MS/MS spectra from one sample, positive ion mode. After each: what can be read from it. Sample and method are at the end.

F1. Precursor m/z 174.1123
85.0647 (18, C5H9O+ (C3H7NO2 lost)), 86.0997 (5), 90.0396 (5), 90.0541 (25, C3H8NO2+ (C5H8O lost)), 97.0654 (8, C6H9O+ (C2H7NO2 lost)), 108.9849 (7), 114.0896 (6), 120.0441 (6), 126.0833 (6), 129.1015 (6), 138.0917 (7, C8H12NO+ (2 H2O lost)), 138.9459 (6), 149.9418 (6), 150.0121 (21), 150.0333 (6), 153.0343 (8), 156.0328 (4), 156.1010 (100, C8H14NO2+ (H2O lost)), 157.1072 (7), 162.0369 (21), 163.9679 (6), 166.0453 (6), 174.1125 (51, C8H16NO3+ precursor)
ID: C8H16NO3+; most likely C8H15NO3 as [M+H]+. No structure assigned. Retention time: 2.2 min.
Structure candidates for C8H15NO3 [M+H]+, most likely first: swainsonine, OC1CN2CCCC(O)C2C1O: 0.41; 8-methyl-8-azabicyclo[3.2.1]octane-3,6,7-triol, CN1C2CC(O)CC1C(O)C2O: 0.04; 1,2,3,5,6,7,8,8a-octahydroindolizine-1,7,8-triol, OC1CCN2CCC(O)C2C1O: 0.03; none of these: 0.52

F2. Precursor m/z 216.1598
82.0647 (1, C5H8N+ (C6H14O3 lost)), 83.0858 (6, C6H11+ (C5H11NO3 lost)), 95.0860 (2, C7H11+ (C4H11NO3 lost)), 107.0842 (1), 108.0807 (1), 109.0672 (1), 109.0994 (1), 110.0899 (1), 115.0626 (1), 126.0911 (14, C7H12NO+ (C4H10O2 lost)), 127.0955 (1), 132.0973 (1), 135.1164 (2, C10H15+ (CH7NO3 lost)), 137.1341 (2), 146.0988 (1), 151.1137 (2), 152.1424 (11, C10H18N+ (CH2O2 + H2O lost)), 153.0686 (1), 153.0935 (1), 153.1474 (1), 154.1298 (1), 157.0836 (2), 170.1214 (2), 173.0782 (1), 179.1461 (1), 180.1385 (25, C11H18NO+ (2 H2O lost)), 181.1421 (5), 186.1081 (1), 187.1382 (1), 197.1603 (1), 198.1454 (1), 216.1587 (100, C11H22NO3+ precursor)
ID: The ion is C11H22NO3+. Retention time: 2.8 min.

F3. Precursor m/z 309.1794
83.0853 (19, C6H11+), 89.0446 (8), 89.0603 (22), 91.0526 (6), 107.0862 (10, C8H11+), 124.0769 (8), 126.0917 (50, C7H12NO+ (C9H13NO3 lost)), 127.0958 (14), 133.0893 (20, C9H11N+•), 134.0930 (5), 136.0730 (16), 138.0897 (14), 144.0767 (12), 152.0682 (7), 164.0705 (100, C9H10NO2+ (C7H15NO2 lost)), 165.0744 (25), 166.0867 (29, C9H12NO2+ (C7H13NO2 lost)), 170.0783 (6), 177.1108 (14), 178.1180 (7), 182.0795 (27), 183.0900 (8), 188.1046 (11), 193.0677 (5), 199.0718 (6, C8H11N2O4+ (C8H14 lost)), 232.1253 (5), 283.1841 (6), 286.1544 (5), 287.0203 (5), 289.1559 (21), 290.1656 (10), 291.1705 (70, C16H23N2O3+ (H2O lost)), 292.1739 (17), 293.1465 (6), 307.1676 (20), 309.1811 (48, C16H25N2O4+ precursor)
ID: The ion is C16H25N2O4+. Retention time: 3.1 min.

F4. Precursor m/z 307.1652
94.0646 (3), 97.0642 (9, C6H9O+), 108.0445 (10, C6H6NO+ (C10H17NO3 lost)), 121.0662 (3), 122.0602 (26, C7H8NO+ (C9H15NO3 lost)), 136.0743 (4), 138.0914 (17, C8H12NO+ (C8H11NO3 lost)), 140.1066 (18, C8H14NO+ (C8H9NO3 lost)), 150.0558 (26, C8H8NO2+ (C8H15NO2 lost)), 151.0568 (5), 159.0687 (6), 164.0724 (21), 165.0755 (5), 165.0995 (4), 173.0841 (7), 173.1331 (4, C13H17+ (C3H6N2O4 lost)), 174.0915 (7, C11H12NO+ (C5H11NO3 lost)), 174.1249 (4), 184.1021 (4), 187.0965 (8, C9H15O4+ (C7H8N2 lost)), 191.0952 (3), 202.0825 (3), 203.1237 (6), 216.1026 (5, C13H14NO2+ (C3H9NO2 lost)), 216.1422 (11), 224.0961 (4), 230.1219 (13), 243.1504 (4), 244.1328 (9, C15H18NO2+ (CH5NO2 lost)), 262.1419 (4, C15H20NO3+ (CH3NO lost)), 271.2479 (4), 272.1259 (16), 289.1545 (100, C16H21N2O3+ (H2O lost)), 290.0916 (4), 290.1423 (14), 307.1634 (71, C16H23N2O4+ precursor)
ID: C16H23N2O4+; most likely C16H22N2O4 as [M+H]+. No structure assigned. Retention time: 3.5 min.

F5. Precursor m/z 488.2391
138.0569 (2), 180.1025 (4, C10H14NO2+), 182.0792 (3), 212.0946 (2), 213.1043 (3), 284.1260 (4), 285.1266 (7), 287.1403 (3), 299.1398 (2), 301.1537 (2), 317.1522 (5, C22H21O2+ (C3H13N3O5 lost)), 327.1351 (4), 345.1436 (100, C18H21N2O5+ (C7H13NO2 lost)), 346.1439 (20, C22H20NO3+ (C3H14N2O4 lost)), 347.1504 (3), 349.1414 (2), 410.2119 (3), 470.2337 (5), 474.3577 (6), 486.2450 (2), 488.2387 (38, C25H34N3O7+ precursor)
ID: The ion is C25H34N3O7+. Retention time: 3.7 min.

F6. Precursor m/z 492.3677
89.0600 (3), 117.0530 (3), 119.0854 (3), 128.0695 (3), 174.1370 (2), 199.1247 (3), 226.1252 (2), 279.1666 (3), 396.3268 (16, C27H42NO+ (C2H8O4 lost)), 397.3293 (7), 414.3387 (7, C27H44NO2+ (C2H6O3 lost)), 416.3600 (2), 474.3582 (100, C29H48NO4+ (H2O lost)), 475.3629 (31), 476.3637 (7), 490.2829 (3), 492.3639 (8, C29H50NO5+ precursor)
ID: C29H50NO5+; most likely C29H49NO5 as [M+H]+. No structure assigned. Likely class: Steroids and steroid derivatives. Retention time: 3.7 min.

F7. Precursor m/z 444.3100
128.0709 (4, C6H10NO2+), 161.1321 (2), 197.1384 (2), 269.1911 (10, C19H25O+ (C8H17NO3 lost)), 270.1912 (2), 408.2886 (3), 426.3010 (100, C27H40NO3+ (H2O lost)), 427.3047 (27), 428.3167 (6), 429.3241 (2), 430.3446 (3), 442.2996 (4), 444.3104 (22, C27H42NO4+ precursor)
ID: C27H42NO4+; most likely C27H41NO4 as [M+H]+. No structure assigned. Retention time: 3.8 min.

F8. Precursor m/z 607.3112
80.0559 (3), 89.0593 (3), 117.0555 (4, C5H9O3+), 124.0807 (5), 133.0854 (5), 180.1020 (40, C10H14NO2+), 221.1417 (5), 241.1324 (3), 255.1560 (5, C9H23N2O6+), 256.1576 (4), 257.1043 (3), 257.1288 (3), 257.1627 (3), 258.1351 (4), 271.1411 (4), 285.1205 (4), 287.1394 (5, C16H19N2O3+), 288.1571 (3), 289.1519 (3), 299.1395 (3), 301.1565 (12, C20H19N3+•), 302.1635 (7, C20H20N3+), 303.1314 (8), 303.1706 (13, C17H23N2O3+), 304.1425 (4, C19H18N3O+), 315.1341 (13, C17H19N2O4+), 316.1343 (5, C21H18NO2+), 317.1499 (100, C17H21N2O4+), 318.1522 (15), 345.1463 (3), 346.1538 (3), 422.2066 (3), 482.2301 (11), 484.2578 (3), 605.3051 (4), 607.3131 (24, C33H43N4O7+ precursor)
ID: C33H43N4O7+; most likely C33H42N4O7 as [M+H]+. No structure assigned. Likely class: Tetrapyrroles and derivatives. Retention time: 3.9 min.
Structure candidates for C33H42N4O7 [M+H]+, most likely first: C=CC1=C(C)C(Cc2[nH]c(Cc3[nH]c(C=C4NC(=O)C(C)C4CC)c(C)c3CCC(=O)O)c(CC(O)C(=O)O)c2C)NC1=O: 0.08; C=CC1=C(C)C(Cc2[nH]c(Cc3[nH]c(C=C4NC(=O)C(C)C4CCO)c(C)c3CCC(=O)O)c(CCC(=O)O)c2C)NC1=O: 0.04; C=CC1=C(C)C(Cc2[nH]c(Cc3[nH]c(C=C4NC(=O)C(C)C4C(C)O)c(C)c3CCC(=O)O)c(CCC(=O)O)c2C)NC1=O: 0.04; CC=C1C(=O)NC(Cc2[nH]c(Cc3[nH]c(C=C4NC(=O)C(C)C4CC)c(C)c3CCC(=O)O)c(CCC(=O)O)c2C)C1=CO: 0.03; none of these: 0.81

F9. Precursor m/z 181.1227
95.0846 (3, C7H11+ (C4H6O2 lost)), 107.0859 (9, C8H11+ (C3H6O2 lost)), 107.8603 (3), 109.1009 (3, C8H13+ (C3H4O2 lost)), 121.1025 (11), 122.0722 (2, C8H10O+•), 123.0735 (2), 125.0628 (3), 129.0677 (3), 133.1006 (3, C10H13+ (CH4O2 lost)), 134.1073 (3), 136.1181 (3), 140.0556 (3), 145.1022 (3), 163.1111 (15, C11H15O+ (H2O lost)), 181.1223 (100, C11H17O2+ precursor)
ID: C11H17O2+; most likely C11H16O2 as [M+H]+. No structure assigned. Retention time: 4.2 min.
Structure candidates for C11H16O2 [M+H]+, most likely first: Dihydroactinidiolide, CC1(C)CCCC2(C)OC(=O)C=C12: 0.43; 4a,5-dimethyl-4,5,6,7-tetrahydro-3H-chromen-2-one, CC1CCC=C2OC(=O)CCC21C: 0.06; 5-(4-methylcyclohex-3-en-1-yl)oxolan-2-one, CC1=CCC(C2CCC(=O)O2)CC1: 0.05; none of these: 0.46

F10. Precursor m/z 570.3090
99.0808 (4, C6H11O+), 121.0645 (5, C8H9O+), 133.0962 (6), 161.1318 (12, C12H17+), 166.0921 (6), 173.1353 (5, C10H21S+), 178.1191 (5), 221.1483 (5), 255.2115 (18, C19H27+), 273.2190 (19), 274.2225 (6), 311.2065 (5, C14H31O7+), 320.1131 (5, C16H18NO6+), 357.7983 (5), 383.2928 (26, C26H39O2+ (C3H9NO6S lost)), 389.1586 (5), 394.3050 (6), 396.3042 (5), 401.3047 (4, C26H41O3+ (C3H7NO5S lost)), 412.3201 (23, C27H42NO2+ (C2H6O6S lost)), 413.3196 (15), 430.3316 (79, C27H44NO3+ (C2H4O5S lost)), 431.3296 (13), 432.3427 (5), 472.3364 (14), 473.3559 (6), 490.3517 (100, C29H48NO5+ (SO3 lost)), 491.3547 (50), 492.3561 (9), 510.2856 (24, C27H44NO6S+ (C2H4O2 lost)), 511.2210 (5), 511.2825 (8), 512.2941 (7), 565.6611 (4), 568.3652 (5), 570.3131 (78, C29H48NO8S+ precursor)
ID: C29H48NO8S+; most likely C29H47NO8S as [M+H]+. No structure assigned. Likely class: Steroids and steroid derivatives. Retention time: 4.2 min.

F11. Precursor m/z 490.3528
99.0811 (3, C6H11O+), 109.0685 (3), 117.0705 (4, C9H9+), 135.1181 (4), 147.0831 (3), 159.1289 (3), 161.1331 (5, C12H17+), 162.1355 (3), 178.1252 (4), 179.1074 (3, C11H15O2+), 255.2074 (5), 271.2081 (13), 272.2108 (4), 273.2203 (8, C19H29O+), 306.1879 (3), 355.1785 (3), 383.2918 (11, C26H39O2+ (C3H9NO3 lost)), 384.2960 (3), 399.2912 (6), 409.2896 (4), 410.3069 (8, C27H40NO2+ (C2H8O3 lost)), 412.3201 (11, C27H42NO2+ (C2H6O3 lost)), 413.3226 (2), 427.3081 (3), 428.3133 (8, C27H42NO3+ (C2H6O2 lost)), 429.3210 (5, C27H43NO3+•), 430.3326 (34, C27H44NO3+ (C2H4O2 lost)), 431.3321 (9), 452.2523 (8), 472.3384 (20), 473.3414 (4), 487.2911 (3), 487.3233 (3), 488.2816 (13), 488.3282 (8), 490.3517 (100, C29H48NO5+ precursor)
ID: The ion is C29H48NO5+. Likely class: Steroids and steroid derivatives. Retention time: 4.3 min.

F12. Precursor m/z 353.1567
93.0670 (4), 109.1042 (4), 121.0707 (3), 131.0830 (9), 131.8991 (4), 133.0988 (6), 135.1177 (3, C10H15+), 145.0994 (3), 151.1094 (17, C8H16NaO+), 154.9548 (3), 173.0897 (7), 175.1089 (10, C10H16NaO+ (C6H10O6 lost)), 183.0511 (3), 185.1290 (3), 195.1424 (7), 199.1283 (4), 211.1319 (5, C12H19O3+ (C4H7NaO4 lost)), 213.0521 (3), 227.1715 (4), 233.1147 (10, C12H18NaO3+ (C4H8O4 lost)), 235.1322 (16, C14H19O3+ (C2H7NaO4 lost)), 241.1850 (3), 247.9279 (3), 275.1742 (3), 280.0819 (3), 293.1356 (36, C14H22NaO5+ (C2H4O2 lost)), 294.1376 (5), 295.1459 (7), 295.1835 (3), 296.2377 (3), 313.2976 (3), 317.2126 (3), 323.1637 (4), 348.2382 (3), 351.2194 (5), 353.1578 (100, C16H26NaO7+ precursor)
ID: The ion is C16H26NaO7+. Retention time: 4.3 min.

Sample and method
Source: Homo sapiens
Mass spectrometer: maXis impact HD
Extract: 90% ethanol-water
Method: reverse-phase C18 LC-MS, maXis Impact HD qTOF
Material: stool (fecal swab)
Data set: American Gut Phase 1 - Metabolomics
Repository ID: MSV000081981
